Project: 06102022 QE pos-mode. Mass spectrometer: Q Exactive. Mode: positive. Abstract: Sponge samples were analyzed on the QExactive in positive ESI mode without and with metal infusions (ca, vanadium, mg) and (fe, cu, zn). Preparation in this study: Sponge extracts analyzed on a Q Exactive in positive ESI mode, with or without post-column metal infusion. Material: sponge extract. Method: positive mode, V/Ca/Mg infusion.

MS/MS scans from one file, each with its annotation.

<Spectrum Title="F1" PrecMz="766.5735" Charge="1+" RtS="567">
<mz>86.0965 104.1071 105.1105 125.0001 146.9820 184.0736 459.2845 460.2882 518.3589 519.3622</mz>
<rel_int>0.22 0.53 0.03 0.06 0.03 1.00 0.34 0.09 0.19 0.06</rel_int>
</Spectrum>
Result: Assigned ions: 184.0736 C5H15NO4P+, 125.0001 C2H6O4P+, 104.1071 C5H14NO+, 86.0965 C5H12N+. Ion formula C44H81NO7P+; adduct and structure open. Likely class: Glycerophospholipids. Estimated probability 0.99.

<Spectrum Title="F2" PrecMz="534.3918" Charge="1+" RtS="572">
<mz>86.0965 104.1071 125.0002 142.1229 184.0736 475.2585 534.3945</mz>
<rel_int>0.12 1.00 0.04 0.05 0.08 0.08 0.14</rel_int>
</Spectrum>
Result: Main product ions: 184.0736 C5H15NO4P+, 104.1071 C5H14NO+, 86.0965 C5H12N+. Ion formula C28H57NO6P+; adduct and structure open. Likely class: Glycerophospholipids. Estimated probability 0.99.

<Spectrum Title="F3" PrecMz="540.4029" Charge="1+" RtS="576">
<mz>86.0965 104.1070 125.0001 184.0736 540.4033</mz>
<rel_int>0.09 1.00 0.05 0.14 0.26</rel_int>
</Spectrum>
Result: Fragments: 184.0736 C5H15NO4P+, 125.0001 C2H6O4P+, 104.1070 C5H14NO+, 86.0965 C5H12N+. Ion formula C27H59NO7P+; adduct and structure open. Likely class: Glycerophospholipids. Estimated probability 1.00.

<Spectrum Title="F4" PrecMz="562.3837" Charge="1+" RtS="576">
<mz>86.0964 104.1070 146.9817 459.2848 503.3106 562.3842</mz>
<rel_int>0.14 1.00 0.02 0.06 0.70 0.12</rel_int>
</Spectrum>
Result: Ion C27H58NNaO7P+, likely [M+Na]+ of C27H58NO7P; structure open. Likely class: Glycerophospholipids. Estimated probability 0.99.

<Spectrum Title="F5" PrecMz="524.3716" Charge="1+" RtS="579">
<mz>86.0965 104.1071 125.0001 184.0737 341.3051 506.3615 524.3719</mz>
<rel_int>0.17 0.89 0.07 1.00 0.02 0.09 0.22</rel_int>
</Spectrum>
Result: Fragment formulas: 184.0737 C5H15NO4P+, 104.1071 C5H14NO+, 86.0965 C5H12N+. [M+H]+ of LPC 18:0, C26H54NO7P (rule-based lipid annotation). The spectrum gives chain length, not branching or attachment site.

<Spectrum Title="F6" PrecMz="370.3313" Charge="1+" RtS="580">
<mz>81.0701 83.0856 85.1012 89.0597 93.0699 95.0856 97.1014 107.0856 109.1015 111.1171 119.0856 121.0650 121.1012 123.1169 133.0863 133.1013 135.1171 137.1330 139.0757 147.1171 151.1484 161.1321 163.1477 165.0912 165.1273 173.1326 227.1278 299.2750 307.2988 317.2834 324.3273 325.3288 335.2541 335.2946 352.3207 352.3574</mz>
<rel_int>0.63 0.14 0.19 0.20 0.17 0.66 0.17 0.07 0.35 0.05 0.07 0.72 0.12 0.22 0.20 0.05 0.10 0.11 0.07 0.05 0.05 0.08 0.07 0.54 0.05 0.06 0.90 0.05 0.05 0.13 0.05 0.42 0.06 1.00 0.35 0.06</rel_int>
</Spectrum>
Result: Fragment formulas: 335.2946 C22H39O2+, 165.0912 C10H13O2+, 121.0650 C8H9O+, 109.1015 C8H13+, 95.0856 C7H11+, 81.0701 C6H9+. Ion formula C22H44NO3+; adduct and structure open. Estimated probability 0.99.

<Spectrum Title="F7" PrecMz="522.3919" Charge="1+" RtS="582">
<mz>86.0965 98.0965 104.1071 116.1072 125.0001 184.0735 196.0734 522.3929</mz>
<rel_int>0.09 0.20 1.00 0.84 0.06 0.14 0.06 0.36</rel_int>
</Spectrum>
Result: Fragment formulas: 184.0735 C5H15NO4P+, 125.0001 C2H6O4P+, 116.1072 C6H14NO+, 104.1071 C5H14NO+, 98.0965 C6H12N+, 86.0965 C5H12N+. Lipid LPC O-19:1 (C27H56NO6P, [M+H]+); chains and positions are not fixed. Estimated probability 0.90.

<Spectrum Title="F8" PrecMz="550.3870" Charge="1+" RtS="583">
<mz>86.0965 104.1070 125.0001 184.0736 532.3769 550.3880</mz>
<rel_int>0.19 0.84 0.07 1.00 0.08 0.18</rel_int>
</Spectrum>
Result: Assigned ions: 532.3769 C28H55NO6P+, 184.0736 C5H15NO4P+, 104.1070 C5H14NO+, 86.0965 C5H12N+. LPC 20:1, C28H56NO7P, [M+H]+; lysophosphatidylcholine by its class-specific fragments. Double-bond position and branching are not determined.

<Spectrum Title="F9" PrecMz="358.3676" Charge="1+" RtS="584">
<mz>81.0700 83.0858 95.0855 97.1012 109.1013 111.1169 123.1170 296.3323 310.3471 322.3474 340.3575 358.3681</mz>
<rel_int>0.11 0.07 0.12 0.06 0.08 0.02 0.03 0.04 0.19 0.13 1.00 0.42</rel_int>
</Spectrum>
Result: Assigned ions: 340.3575 C22H46NO+, 310.3471 C21H44N+. Ion C22H48NO2+, likely [M+H]+ of C22H47NO2; structure open. Estimated probability 0.99.

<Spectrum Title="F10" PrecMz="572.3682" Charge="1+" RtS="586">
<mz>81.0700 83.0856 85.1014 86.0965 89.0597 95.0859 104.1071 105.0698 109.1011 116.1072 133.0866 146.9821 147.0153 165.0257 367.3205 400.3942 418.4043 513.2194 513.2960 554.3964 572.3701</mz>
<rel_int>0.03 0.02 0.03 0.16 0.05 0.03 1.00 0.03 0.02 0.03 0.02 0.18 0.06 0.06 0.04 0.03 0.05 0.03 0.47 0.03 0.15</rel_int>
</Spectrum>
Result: Ion C28H56NNaO7P+, likely [M+Na]+ of C28H56NO7P; structure open. Likely class: Glycerophospholipids. Estimated probability 0.97.

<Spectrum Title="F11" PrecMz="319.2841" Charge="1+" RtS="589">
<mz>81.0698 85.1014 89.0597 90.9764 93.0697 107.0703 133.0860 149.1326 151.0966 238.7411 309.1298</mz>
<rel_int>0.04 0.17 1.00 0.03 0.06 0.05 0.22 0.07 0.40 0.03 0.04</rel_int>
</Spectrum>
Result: Fragment formulas: 151.0966 C6H15O4+, 107.0703 C4H11O3+, 85.1014 C6H13+. [M+H]+ of C18H38O4. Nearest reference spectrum Triethylene Glycol Monododecyl Ether, CCCCCCCCCCCCOCCOCCOCCO; the fit is partial, so an isomer is as likely. Chain, branch and double-bond positions are not determined.

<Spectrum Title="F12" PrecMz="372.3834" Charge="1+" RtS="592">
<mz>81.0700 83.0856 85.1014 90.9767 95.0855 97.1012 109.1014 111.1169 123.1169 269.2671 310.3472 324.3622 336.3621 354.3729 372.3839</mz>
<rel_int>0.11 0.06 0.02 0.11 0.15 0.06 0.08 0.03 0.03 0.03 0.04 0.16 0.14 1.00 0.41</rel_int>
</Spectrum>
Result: Peaks explained: 354.3729 C23H48NO+, 336.3621 C23H46N+, 324.3622 C22H46N+, 109.1014 C8H13+, 95.0855 C7H11+, 81.0700 C6H9+. Ion C23H50NO2+, likely [M+H]+ of C23H49NO2; structure open. Estimated probability 0.97.

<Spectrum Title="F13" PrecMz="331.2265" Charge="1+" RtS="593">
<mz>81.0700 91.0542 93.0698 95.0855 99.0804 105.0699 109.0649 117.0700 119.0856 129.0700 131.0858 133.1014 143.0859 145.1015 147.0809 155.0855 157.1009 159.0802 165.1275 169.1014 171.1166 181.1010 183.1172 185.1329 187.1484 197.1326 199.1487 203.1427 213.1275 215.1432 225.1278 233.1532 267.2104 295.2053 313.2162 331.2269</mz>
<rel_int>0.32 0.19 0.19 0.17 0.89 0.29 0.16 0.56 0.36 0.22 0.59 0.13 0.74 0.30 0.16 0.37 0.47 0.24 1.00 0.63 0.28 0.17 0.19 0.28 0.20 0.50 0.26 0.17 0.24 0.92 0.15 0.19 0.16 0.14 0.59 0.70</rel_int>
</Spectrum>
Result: Assigned ions: 215.1432 C15H19O+, 165.1275 C11H17O+. Ion formula C21H31O3+; adduct and structure open. Estimated probability 1.00.
Ranked candidates: 25% CCCCCC(=O)C=CC1=CCC2CC(=CCCCC(=O)O)CC12 as [M+H]+; 5% 11-Deoxy-11-methylene-15-keto-PGD2, C=C1CC(O)C(CC=CCCCC(=O)O)C1C=CC(=O)CCCCC as [M+H-H2O]+; 4% CCCCCC(=O)C=CC1C2CCC(O2)C1CC=CCCCC(=O)O as [M+H-H2O]+; 3% 8-[2-oxo-5-(3-oxooct-1-enyl)cyclopentyl]oct-6-enoic acid, CCCCCC(=O)C=CC1CCC(=O)C1CC=CCCCCC(=O)O as [M+H-H2O]+; 63% none of these

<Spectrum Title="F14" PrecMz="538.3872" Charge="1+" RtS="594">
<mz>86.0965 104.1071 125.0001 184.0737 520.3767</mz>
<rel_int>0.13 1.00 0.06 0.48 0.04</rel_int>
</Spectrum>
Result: Assigned ions: 520.3767 C27H55NO6P+, 184.0737 C5H15NO4P+, 125.0001 C2H6O4P+, 104.1071 C5H14NO+, 86.0965 C5H12N+. LPC 19:0, C27H56NO7P, [M+H]+; lysophosphatidylcholine by its class-specific fragments. The spectrum gives chain length, not branching or attachment site.

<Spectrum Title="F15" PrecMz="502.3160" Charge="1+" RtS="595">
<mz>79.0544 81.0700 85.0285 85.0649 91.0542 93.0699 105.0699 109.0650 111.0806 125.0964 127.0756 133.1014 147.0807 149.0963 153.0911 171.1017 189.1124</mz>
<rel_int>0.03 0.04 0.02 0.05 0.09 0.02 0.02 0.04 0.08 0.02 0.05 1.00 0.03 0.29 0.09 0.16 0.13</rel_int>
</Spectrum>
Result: Main product ions: 171.1017 C9H15O3+, 149.0963 C10H13O+, 133.1014 C10H13+. [M+NH4]+ of C29H40O6; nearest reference CCCc1ccc(C2OC(C(O)CO)C3OC(c4ccc(CCC)cc4)OC(CCC)C3O2)cc1, or a close isomer. Compound class: Benzenoids / Benzene and substituted derivatives.

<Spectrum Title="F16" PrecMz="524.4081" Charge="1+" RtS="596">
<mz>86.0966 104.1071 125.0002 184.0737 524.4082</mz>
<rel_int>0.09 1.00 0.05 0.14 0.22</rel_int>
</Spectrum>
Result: Assigned ions: 184.0737 C5H15NO4P+, 104.1071 C5H14NO+, 86.0966 C5H12N+. Ion formula C27H59NO6P+; adduct and structure open. Likely class: Glycerophospholipids. Estimated probability 1.00.

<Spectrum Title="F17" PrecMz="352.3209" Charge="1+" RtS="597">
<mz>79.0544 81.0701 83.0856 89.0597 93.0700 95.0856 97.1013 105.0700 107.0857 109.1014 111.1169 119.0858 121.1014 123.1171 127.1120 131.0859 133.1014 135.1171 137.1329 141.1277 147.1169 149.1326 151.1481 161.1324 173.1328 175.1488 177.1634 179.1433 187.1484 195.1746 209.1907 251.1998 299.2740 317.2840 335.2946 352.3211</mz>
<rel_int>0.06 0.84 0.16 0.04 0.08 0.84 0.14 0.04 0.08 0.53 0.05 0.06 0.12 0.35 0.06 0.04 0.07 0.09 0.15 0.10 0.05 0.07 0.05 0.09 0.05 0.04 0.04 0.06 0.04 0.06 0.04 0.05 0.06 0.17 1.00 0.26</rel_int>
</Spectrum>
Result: Assigned ions: 335.2946 C22H39O2+, 317.2840 C22H37O+, 123.1171 C9H15+, 109.1014 C8H13+, 95.0856 C7H11+, 81.0701 C6H9+. Ion formula C22H42NO2+; adduct and structure open. Estimated probability 1.00.

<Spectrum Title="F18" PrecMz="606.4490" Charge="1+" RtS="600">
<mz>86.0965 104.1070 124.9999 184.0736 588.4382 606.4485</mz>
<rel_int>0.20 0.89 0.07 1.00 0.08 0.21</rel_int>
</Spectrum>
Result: Main product ions: 184.0736 C5H15NO4P+, 104.1070 C5H14NO+. lysophosphatidylcholine; LPC 24:1; C32H64NO7P; [M+H]+. Double-bond position and branching are not determined.
